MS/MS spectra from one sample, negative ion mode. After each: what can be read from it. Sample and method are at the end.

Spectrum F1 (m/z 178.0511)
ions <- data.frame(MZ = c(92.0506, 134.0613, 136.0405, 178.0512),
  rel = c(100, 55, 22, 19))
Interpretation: Fragment formulas: 136.0405 C7H6NO2-, 134.0613 C8H8NO-, 92.0506 C6H6N-. C9H8NO3-; most likely C9H9NO3 as [M-H]-. No structure assigned.
Possible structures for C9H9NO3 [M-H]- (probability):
- 0.46 N-Acetylanthranilic acid, CC(=O)Nc1ccccc1C(=O)O
- 0.19 4-Acetamidobenzoic acid, CC(=O)Nc1ccc(C(=O)O)cc1
- 0.35 something else

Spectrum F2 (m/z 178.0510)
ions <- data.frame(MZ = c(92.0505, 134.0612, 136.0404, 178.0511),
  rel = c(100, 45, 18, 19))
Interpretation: Fragments: 134.0612 C8H8NO-, 92.0505 C6H6N-. C9H8NO3-; most likely C9H9NO3 as [M-H]-. No structure assigned.
Possible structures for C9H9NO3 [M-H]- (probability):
- 0.46 N-Acetylanthranilic acid, CC(=O)Nc1ccccc1C(=O)O
- 0.19 4-Acetamidobenzoic acid, CC(=O)Nc1ccc(C(=O)O)cc1
- 0.35 something else

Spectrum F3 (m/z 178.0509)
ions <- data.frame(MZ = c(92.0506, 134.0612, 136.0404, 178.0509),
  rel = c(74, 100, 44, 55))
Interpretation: Main product ions: 134.0612 C8H8NO-, 92.0506 C6H6N-. C9H8NO3-; most likely C9H9NO3 as [M-H]-. No structure assigned.
Possible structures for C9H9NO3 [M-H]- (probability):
- 0.46 N-Acetylanthranilic acid, CC(=O)Nc1ccccc1C(=O)O
- 0.19 4-Acetamidobenzoic acid, CC(=O)Nc1ccc(C(=O)O)cc1
- 0.35 something else

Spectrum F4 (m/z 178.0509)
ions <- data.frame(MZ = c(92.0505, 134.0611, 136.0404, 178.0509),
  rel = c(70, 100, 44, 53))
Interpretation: Assigned ions: 136.0404 C7H6NO2-, 134.0611 C8H8NO-, 92.0505 C6H6N-. C9H8NO3-; most likely C9H9NO3 as [M-H]-. No structure assigned.
Possible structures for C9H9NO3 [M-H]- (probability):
- 0.46 N-Acetylanthranilic acid, CC(=O)Nc1ccccc1C(=O)O
- 0.19 4-Acetamidobenzoic acid, CC(=O)Nc1ccc(C(=O)O)cc1
- 0.35 something else

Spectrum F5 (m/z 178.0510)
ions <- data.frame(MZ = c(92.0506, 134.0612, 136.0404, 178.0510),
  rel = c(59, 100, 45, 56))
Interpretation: Main product ions: 136.0404 C7H6NO2-, 134.0612 C8H8NO-, 92.0506 C6H6N-. C9H8NO3-; most likely C9H9NO3 as [M-H]-. No structure assigned.
Possible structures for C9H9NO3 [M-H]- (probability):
- 0.46 N-Acetylanthranilic acid, CC(=O)Nc1ccccc1C(=O)O
- 0.19 4-Acetamidobenzoic acid, CC(=O)Nc1ccc(C(=O)O)cc1
- 0.35 something else
